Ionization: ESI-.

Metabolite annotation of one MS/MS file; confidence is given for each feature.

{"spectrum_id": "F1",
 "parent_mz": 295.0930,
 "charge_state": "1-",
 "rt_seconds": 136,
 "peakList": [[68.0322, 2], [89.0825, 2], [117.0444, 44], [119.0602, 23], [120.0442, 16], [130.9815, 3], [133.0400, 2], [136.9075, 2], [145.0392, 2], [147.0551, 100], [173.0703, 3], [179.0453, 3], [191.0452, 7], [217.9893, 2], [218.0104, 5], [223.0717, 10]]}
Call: Main product ions: 147.0551 C8H7N2O-, 117.0444 C7H5N2-. Best structure, with high confidence: COC(=O)C(NC(=O)c1cccc(NC=O)c1O)C(C)O (C13H16N2O6, [M-H]-). Estimated probability 0.99.
Chance of each structure for C13H16N2O6 [M-H]-: COC(=O)C(NC(=O)c1cccc(NC=O)c1O)C(C)O: 99%; none of these: 1%

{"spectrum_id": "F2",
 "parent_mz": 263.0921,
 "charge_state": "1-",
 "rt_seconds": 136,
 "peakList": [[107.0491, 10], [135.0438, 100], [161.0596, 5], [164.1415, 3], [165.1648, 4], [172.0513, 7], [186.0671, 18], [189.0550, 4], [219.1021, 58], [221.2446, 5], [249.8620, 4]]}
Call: Peaks explained: 219.1021 C13H15O3-, 161.0596 C10H9O2-, 135.0438 C8H7O2-, 107.0491 C7H7O-. C14H15O5-; most likely C14H16O5 as [M-H]-. No structure assigned. Estimated probability 0.96.
Chance of each structure for C14H16O5 [M-H]-: CCC1(C)C(=O)C=C2C(=COC(C(=O)O)=C2C)C1O: 45%; none of these: 55%

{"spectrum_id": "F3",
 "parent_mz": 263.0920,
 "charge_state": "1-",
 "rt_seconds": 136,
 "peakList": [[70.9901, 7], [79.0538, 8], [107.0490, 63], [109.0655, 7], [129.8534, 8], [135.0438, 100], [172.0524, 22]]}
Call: Fragment formulas: 135.0438 C8H7O2-, 109.0655 C7H9O-, 107.0490 C7H7O-. C14H15O5-; most likely C14H16O5 as [M-H]-. No structure assigned. Estimated probability 0.97.
Chance of each structure for C14H16O5 [M-H]-: CCC1(C)C(=O)C=C2C(=COC(C(=O)O)=C2C)C1O: 45%; Cc1cc(O)cc2c1CC(C)C1(CC(O)C(=O)O1)O2 (in silico): 3%; none of these: 52%

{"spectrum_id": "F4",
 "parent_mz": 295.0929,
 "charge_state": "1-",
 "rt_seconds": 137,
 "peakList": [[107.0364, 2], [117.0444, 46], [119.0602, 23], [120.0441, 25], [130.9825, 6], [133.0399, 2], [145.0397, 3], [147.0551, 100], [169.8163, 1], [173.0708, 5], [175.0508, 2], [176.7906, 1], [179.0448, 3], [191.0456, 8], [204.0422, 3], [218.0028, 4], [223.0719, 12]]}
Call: Main product ions: 223.0719 C10H11N2O4-, 191.0456 C9H7N2O3-, 147.0551 C8H7N2O-, 120.0441 C7H6NO-, 119.0602 C7H7N2-, 117.0444 C7H5N2-. Best structure, with high confidence: COC(=O)C(NC(=O)c1cccc(NC=O)c1O)C(C)O (C13H16N2O6, [M-H]-). Class: Benzene and substituted derivatives. Estimated probability 0.99.
Chance of each structure for C13H16N2O6 [M-H]-: COC(=O)C(NC(=O)c1cccc(NC=O)c1O)C(C)O: 99%; none of these: 1%

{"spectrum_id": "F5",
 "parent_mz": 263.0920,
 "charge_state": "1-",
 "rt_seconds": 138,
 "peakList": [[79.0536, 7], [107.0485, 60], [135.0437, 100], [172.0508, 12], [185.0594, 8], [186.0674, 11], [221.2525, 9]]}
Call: Fragments: 185.0594 C12H9O2-, 135.0437 C8H7O2-. C14H15O5-; most likely C14H16O5 as [M-H]-. No structure assigned. Estimated probability 0.99.
Chance of each structure for C14H16O5 [M-H]-: CCC1(C)C(=O)C=C2C(=COC(C(=O)O)=C2C)C1O: 45%; Cc1cc(O)cc2c1CC(C)C1(CC(O)C(=O)O1)O2 (in silico): 3%; none of these: 52%

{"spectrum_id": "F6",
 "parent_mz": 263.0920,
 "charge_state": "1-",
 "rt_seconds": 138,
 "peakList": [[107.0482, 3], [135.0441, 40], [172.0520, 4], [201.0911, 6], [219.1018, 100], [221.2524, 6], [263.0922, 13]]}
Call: Fragment formulas: 219.1018 C13H15O3-, 201.0911 C13H13O2-, 135.0441 C8H7O2-. C14H15O5-; most likely C14H16O5 as [M-H]-. No structure assigned. Estimated probability 0.97.
Chance of each structure for C14H16O5 [M-H]-: CCC1(C)C(=O)C=C2C(=COC(C(=O)O)=C2C)C1O: 45%; none of these: 55%

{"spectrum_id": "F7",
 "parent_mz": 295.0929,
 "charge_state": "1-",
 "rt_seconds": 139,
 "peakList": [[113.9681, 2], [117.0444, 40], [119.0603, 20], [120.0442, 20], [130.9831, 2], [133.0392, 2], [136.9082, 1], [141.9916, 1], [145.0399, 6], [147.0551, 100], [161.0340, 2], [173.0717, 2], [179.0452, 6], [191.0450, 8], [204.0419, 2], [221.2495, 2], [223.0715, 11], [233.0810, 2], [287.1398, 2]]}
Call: Main product ions: 147.0551 C8H7N2O-, 117.0444 C7H5N2-. Best structure, with high confidence: COC(=O)C(NC(=O)c1cccc(NC=O)c1O)C(C)O (C13H16N2O6, [M-H]-). Class: Benzene and substituted derivatives. Estimated probability 0.98.
Chance of each structure for C13H16N2O6 [M-H]-: COC(=O)C(NC(=O)c1cccc(NC=O)c1O)C(C)O: 98%; none of these: 2%

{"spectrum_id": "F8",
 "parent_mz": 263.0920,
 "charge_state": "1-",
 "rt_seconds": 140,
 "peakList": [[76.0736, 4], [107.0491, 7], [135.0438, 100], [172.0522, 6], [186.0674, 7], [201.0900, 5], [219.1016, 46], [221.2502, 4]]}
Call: Peaks explained: 219.1016 C13H15O3-, 135.0438 C8H7O2-, 107.0491 C7H7O-. C14H15O5-; most likely C14H16O5 as [M-H]-. No structure assigned. Estimated probability 0.97.
Chance of each structure for C14H16O5 [M-H]-: CCC1(C)C(=O)C=C2C(=COC(C(=O)O)=C2C)C1O: 45%; none of these: 55%

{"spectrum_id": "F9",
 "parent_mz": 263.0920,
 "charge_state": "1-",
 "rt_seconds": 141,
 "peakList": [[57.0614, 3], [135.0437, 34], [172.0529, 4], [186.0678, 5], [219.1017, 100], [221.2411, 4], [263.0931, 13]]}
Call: Peaks explained: 219.1017 C13H15O3-, 135.0437 C8H7O2-. C14H15O5-; most likely C14H16O5 as [M-H]-. No structure assigned. Estimated probability 0.96.
Chance of each structure for C14H16O5 [M-H]-: CCC1(C)C(=O)C=C2C(=COC(C(=O)O)=C2C)C1O: 45%; none of these: 55%

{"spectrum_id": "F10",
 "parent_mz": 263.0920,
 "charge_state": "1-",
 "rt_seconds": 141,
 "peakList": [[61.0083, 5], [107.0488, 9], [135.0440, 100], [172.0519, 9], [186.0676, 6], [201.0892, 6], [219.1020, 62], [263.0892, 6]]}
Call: Fragment formulas: 219.1020 C13H15O3-, 135.0440 C8H7O2-. C14H15O5-; most likely C14H16O5 as [M-H]-. No structure assigned. Estimated probability 0.97.
Chance of each structure for C14H16O5 [M-H]-: CCC1(C)C(=O)C=C2C(=COC(C(=O)O)=C2C)C1O: 45%; none of these: 55%

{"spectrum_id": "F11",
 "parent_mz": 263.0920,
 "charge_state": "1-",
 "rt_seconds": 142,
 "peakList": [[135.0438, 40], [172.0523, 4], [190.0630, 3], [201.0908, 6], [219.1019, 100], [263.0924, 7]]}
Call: Fragment formulas: 219.1019 C13H15O3-, 135.0438 C8H7O2-. C14H15O5-; most likely C14H16O5 as [M-H]-. No structure assigned. Estimated probability 0.97.
Chance of each structure for C14H16O5 [M-H]-: CCC1(C)C(=O)C=C2C(=COC(C(=O)O)=C2C)C1O: 45%; none of these: 55%

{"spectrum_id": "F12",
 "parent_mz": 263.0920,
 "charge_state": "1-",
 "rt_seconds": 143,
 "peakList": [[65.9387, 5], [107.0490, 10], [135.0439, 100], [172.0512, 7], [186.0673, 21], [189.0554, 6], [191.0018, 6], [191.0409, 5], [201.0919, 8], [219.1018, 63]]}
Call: Fragments: 219.1018 C13H15O3-, 201.0919 C13H13O2-, 135.0439 C8H7O2-, 107.0490 C7H7O-. C14H15O5-; most likely C14H16O5 as [M-H]-. No structure assigned. Estimated probability 0.96.
Chance of each structure for C14H16O5 [M-H]-: CCC1(C)C(=O)C=C2C(=COC(C(=O)O)=C2C)C1O: 45%; none of these: 55%

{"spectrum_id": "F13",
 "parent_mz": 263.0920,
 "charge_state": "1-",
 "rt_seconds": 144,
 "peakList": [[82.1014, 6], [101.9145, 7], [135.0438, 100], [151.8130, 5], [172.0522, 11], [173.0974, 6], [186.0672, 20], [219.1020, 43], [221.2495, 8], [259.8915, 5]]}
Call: Fragments: 219.1020 C13H15O3-, 135.0438 C8H7O2-. C14H15O5-; most likely C14H16O5 as [M-H]-. No structure assigned. Estimated probability 0.94.
Chance of each structure for C14H16O5 [M-H]-: CCC1(C)C(=O)C=C2C(=COC(C(=O)O)=C2C)C1O: 45%; none of these: 55%

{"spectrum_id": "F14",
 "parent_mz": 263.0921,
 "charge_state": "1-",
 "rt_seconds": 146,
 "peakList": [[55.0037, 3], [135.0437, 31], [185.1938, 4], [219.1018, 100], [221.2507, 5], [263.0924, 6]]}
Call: Peaks explained: 219.1018 C13H15O3-, 135.0437 C8H7O2-. C14H15O5-; most likely C14H16O5 as [M-H]-. No structure assigned. Estimated probability 0.95.
Chance of each structure for C14H16O5 [M-H]-: CCC1(C)C(=O)C=C2C(=COC(C(=O)O)=C2C)C1O: 45%; none of these: 55%

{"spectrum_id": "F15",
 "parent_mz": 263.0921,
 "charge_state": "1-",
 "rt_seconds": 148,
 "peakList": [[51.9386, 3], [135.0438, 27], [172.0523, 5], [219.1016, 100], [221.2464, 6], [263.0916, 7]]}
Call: Fragment formulas: 219.1016 C13H15O3-, 135.0438 C8H7O2-. C14H15O5-; most likely C14H16O5 as [M-H]-. No structure assigned. Estimated probability 0.95.
Chance of each structure for C14H16O5 [M-H]-: CCC1(C)C(=O)C=C2C(=COC(C(=O)O)=C2C)C1O: 45%; none of these: 55%

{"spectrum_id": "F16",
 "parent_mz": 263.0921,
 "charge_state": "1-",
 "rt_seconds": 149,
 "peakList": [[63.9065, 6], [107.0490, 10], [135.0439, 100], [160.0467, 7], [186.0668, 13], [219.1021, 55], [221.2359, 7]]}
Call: Fragments: 219.1021 C13H15O3-, 135.0439 C8H7O2-. C14H15O5-; most likely C14H16O5 as [M-H]-. No structure assigned. Estimated probability 0.95.
Chance of each structure for C14H16O5 [M-H]-: CCC1(C)C(=O)C=C2C(=COC(C(=O)O)=C2C)C1O: 45%; none of these: 55%

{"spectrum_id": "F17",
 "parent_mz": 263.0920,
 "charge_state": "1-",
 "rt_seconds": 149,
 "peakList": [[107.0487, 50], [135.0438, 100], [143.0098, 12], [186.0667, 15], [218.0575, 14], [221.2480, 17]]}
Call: Fragments: 135.0438 C8H7O2-, 107.0487 C7H7O-. C14H15O5-; most likely C14H16O5 as [M-H]-. No structure assigned. Estimated probability 0.95.
Chance of each structure for C14H16O5 [M-H]-: CCC1(C)C(=O)C=C2C(=COC(C(=O)O)=C2C)C1O: 45%; Cc1cc(O)cc2c1CC(C)C1(CC(O)C(=O)O1)O2 (in silico): 3%; none of these: 52%

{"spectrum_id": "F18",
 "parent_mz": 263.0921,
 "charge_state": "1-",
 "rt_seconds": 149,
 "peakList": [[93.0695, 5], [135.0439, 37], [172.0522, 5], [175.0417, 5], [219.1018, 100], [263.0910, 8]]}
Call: Fragment formulas: 219.1018 C13H15O3-, 135.0439 C8H7O2-. C14H15O5-; most likely C14H16O5 as [M-H]-. No structure assigned. Estimated probability 0.96.
Chance of each structure for C14H16O5 [M-H]-: CCC1(C)C(=O)C=C2C(=COC(C(=O)O)=C2C)C1O: 45%; none of these: 55%

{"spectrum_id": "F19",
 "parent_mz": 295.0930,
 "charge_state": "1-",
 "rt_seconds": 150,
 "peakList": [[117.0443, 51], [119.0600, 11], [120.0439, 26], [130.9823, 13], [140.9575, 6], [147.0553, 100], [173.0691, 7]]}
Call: Fragment formulas: 147.0553 C8H7N2O-, 117.0443 C7H5N2-. Best structure, with high confidence: COC(=O)C(NC(=O)c1cccc(NC=O)c1O)C(C)O (C13H16N2O6, [M-H]-). Class: Benzene and substituted derivatives. Estimated probability 0.99.
Chance of each structure for C13H16N2O6 [M-H]-: COC(=O)C(NC(=O)c1cccc(NC=O)c1O)C(C)O: 99%; none of these: 1%

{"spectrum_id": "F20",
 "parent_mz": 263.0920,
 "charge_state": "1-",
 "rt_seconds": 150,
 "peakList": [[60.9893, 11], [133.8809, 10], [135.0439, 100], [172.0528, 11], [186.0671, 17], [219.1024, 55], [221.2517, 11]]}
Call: Main product ions: 219.1024 C13H15O3-, 135.0439 C8H7O2-. C14H15O5-; most likely C14H16O5 as [M-H]-. No structure assigned. Estimated probability 0.95.
Chance of each structure for C14H16O5 [M-H]-: CCC1(C)C(=O)C=C2C(=COC(C(=O)O)=C2C)C1O: 45%; none of these: 55%

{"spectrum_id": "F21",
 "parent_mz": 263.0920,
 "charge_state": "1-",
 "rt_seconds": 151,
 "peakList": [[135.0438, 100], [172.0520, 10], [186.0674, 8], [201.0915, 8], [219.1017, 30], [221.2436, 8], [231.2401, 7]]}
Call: Fragments: 219.1017 C13H15O3-, 201.0915 C13H13O2-, 135.0438 C8H7O2-. C14H15O5-; most likely C14H16O5 as [M-H]-. No structure assigned. Estimated probability 0.95.
Chance of each structure for C14H16O5 [M-H]-: CCC1(C)C(=O)C=C2C(=COC(C(=O)O)=C2C)C1O: 45%; none of these: 55%

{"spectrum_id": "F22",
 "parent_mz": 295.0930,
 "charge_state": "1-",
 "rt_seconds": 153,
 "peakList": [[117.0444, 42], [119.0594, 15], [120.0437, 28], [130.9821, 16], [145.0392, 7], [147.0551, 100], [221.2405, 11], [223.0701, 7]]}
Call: Main product ions: 223.0701 C10H11N2O4-, 147.0551 C8H7N2O-, 145.0392 C8H5N2O-, 117.0444 C7H5N2-. Best structure, with high confidence: COC(=O)C(NC(=O)c1cccc(NC=O)c1O)C(C)O (C13H16N2O6, [M-H]-). Estimated probability 0.99.
Chance of each structure for C13H16N2O6 [M-H]-: COC(=O)C(NC(=O)c1cccc(NC=O)c1O)C(C)O: 99%; none of these: 1%
